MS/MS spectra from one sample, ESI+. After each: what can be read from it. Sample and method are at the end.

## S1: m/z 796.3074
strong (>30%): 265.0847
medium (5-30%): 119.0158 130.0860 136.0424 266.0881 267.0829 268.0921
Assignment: No confident match or formula. Eluted at 0.3 min.

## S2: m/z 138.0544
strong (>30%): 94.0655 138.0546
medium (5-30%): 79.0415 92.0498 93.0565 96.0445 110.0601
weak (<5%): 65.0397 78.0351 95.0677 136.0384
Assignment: Ion formula C7H8NO2+; adduct and structure open. Class: Pyridines and derivatives. Eluted at 0.3 min.
Peaks:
- 79.0415 = C5H5N+•
- 92.0498 = C6H6N+ (CH2O2 lost)
- 93.0565 = C6H7N+•
- 94.0655 = C6H8N+ (CO2 lost)
- 96.0445 = C5H6NO+ (C2H2O lost)
- 110.0601 = C6H8NO+ (CO lost)
- 138.0546 = precursor

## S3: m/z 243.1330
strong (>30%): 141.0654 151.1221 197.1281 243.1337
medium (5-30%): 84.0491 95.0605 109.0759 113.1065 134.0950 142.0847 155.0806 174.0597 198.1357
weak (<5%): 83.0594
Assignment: Ion C11H19N2O4+, likely [M+H]+ of C11H18N2O4; structure open. Class: Carboxylic acids and derivatives. Eluted at 0.6 min.
Candidates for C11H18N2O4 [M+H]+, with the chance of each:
- 11% CC(C)CC(NC(CCC#N)C(=O)O)C(=O)O (in silico)
- 3% CC(C)CC(NC1=NC(C(=O)O)CC1)C(=O)O (in silico)
- 86% other
Peaks:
- 83.0594 = C4H7N2+
- 95.0605 = C5H7N2+
- 109.0759 = C6H9N2+
- 113.1065 = C6H13N2+
- 141.0654 = C6H9N2O2+
- 151.1221 = C9H15N2+ (C2H4O4 lost)
- 155.0806 = C7H11N2O2+ (C4H8O2 lost)
- 197.1281 = C10H17N2O2+ (CH2O2 lost)
- 243.1337 = precursor

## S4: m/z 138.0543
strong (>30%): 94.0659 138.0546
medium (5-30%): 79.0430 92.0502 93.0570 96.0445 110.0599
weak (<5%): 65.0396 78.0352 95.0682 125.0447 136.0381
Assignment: Ion formula C7H8NO2+; adduct and structure open. Class: Pyridines and derivatives. Eluted at 0.3 min.
Peaks:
- 65.0396 = C5H5+ (C2H3NO2 lost)
- 92.0502 = C6H6N+ (CH2O2 lost)
- 93.0570 = C6H7N+•
- 94.0659 = C6H8N+ (CO2 lost)
- 96.0445 = C5H6NO+ (C2H2O lost)
- 110.0599 = C6H8NO+ (CO lost)
- 138.0546 = precursor

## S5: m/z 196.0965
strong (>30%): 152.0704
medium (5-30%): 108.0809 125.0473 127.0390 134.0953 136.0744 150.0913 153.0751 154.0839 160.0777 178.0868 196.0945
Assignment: Ion formula C10H14NO3+; adduct and structure open. Eluted at 0.8 min.
Peaks:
- 108.0809 = C7H10N+ (C3H4O3 lost)
- 125.0473 = C6H7NO2+•
- 127.0390 = C6H7O3+ (C4H7N lost)
- 134.0953 = C9H12N+ (CH2O3 lost)
- 136.0744 = C8H10NO+ (C2H4O2 lost)
- 150.0913 = C9H12NO+ (CH2O2 lost)
- 152.0704 = C8H10NO2+ (C2H4O lost)
- 178.0868 = C10H12NO2+ (H2O lost)
- 196.0945 = precursor

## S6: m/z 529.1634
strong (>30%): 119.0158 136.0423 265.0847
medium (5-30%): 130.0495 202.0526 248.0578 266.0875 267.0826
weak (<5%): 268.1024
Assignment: Ion formula C18H33N4O10S2+; adduct and structure open. Eluted at 0.4 min.
Peaks:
- 119.0158 = C4H7O2S+
- 130.0495 = C5H8NO3+
- 136.0423 = C4H10NO2S+
- 202.0526 = C8H12NO3S+
- 248.0578 = C9H14NO5S+

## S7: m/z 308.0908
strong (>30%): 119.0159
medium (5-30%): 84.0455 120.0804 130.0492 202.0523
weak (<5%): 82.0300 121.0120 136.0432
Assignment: Ion C10H18N3O6S+, likely [M+H]+ of C10H17N3O6S; structure open. Eluted at 0.5 min.
Candidates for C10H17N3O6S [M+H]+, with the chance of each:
- 15% CSCC(NC(=O)CCC(NC(N)=O)C(=O)O)C(=O)O (in silico)
- 85% other
Peaks:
- 119.0159 = C4H7O2S+
- 120.0804 = C8H10N+
- 130.0492 = C5H8NO3+
- 136.0432 = C4H10NO2S+
- 202.0523 = C8H12NO3S+

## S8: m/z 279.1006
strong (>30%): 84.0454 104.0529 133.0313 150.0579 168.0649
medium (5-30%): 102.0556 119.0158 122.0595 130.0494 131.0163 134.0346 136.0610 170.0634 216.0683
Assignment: Tentative: gamma-Glutamylmethionine (C10H18N2O5S, [M+H]+), CSCCC(NC(=O)CCC(N)C(=O)O)C(=O)O, or a close isomer. Eluted at 0.5 min.
Peaks:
- 84.0454 = C4H6NO+
- 102.0556 = C4H8NO2+
- 104.0529 = C4H10NS+
- 122.0595 = C7H8NO+
- 130.0494 = C5H8NO3+
- 131.0163 = C5H7O2S+
- 133.0313 = C5H9O2S+
- 150.0579 = C5H12NO2S+
- 168.0649 = C8H10NO3+
- 170.0634 = C8H12NOS+
- 216.0683 = C9H14NO3S+ (CH5NO2 lost)

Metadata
Source given for the study: food metagenome
Mass spectrometer: maXis
Preparation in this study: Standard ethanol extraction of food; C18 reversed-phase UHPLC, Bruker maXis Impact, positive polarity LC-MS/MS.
Run details: extract: ethanol; method: C18 RP-UHPLC, maXis Impact, positive LC-MS/MS
Title: GFOP - Food - Plate13 complex
Tags: Global FoodOmics, GFOP, food, complex foods, metabolome, microbiome
MassIVE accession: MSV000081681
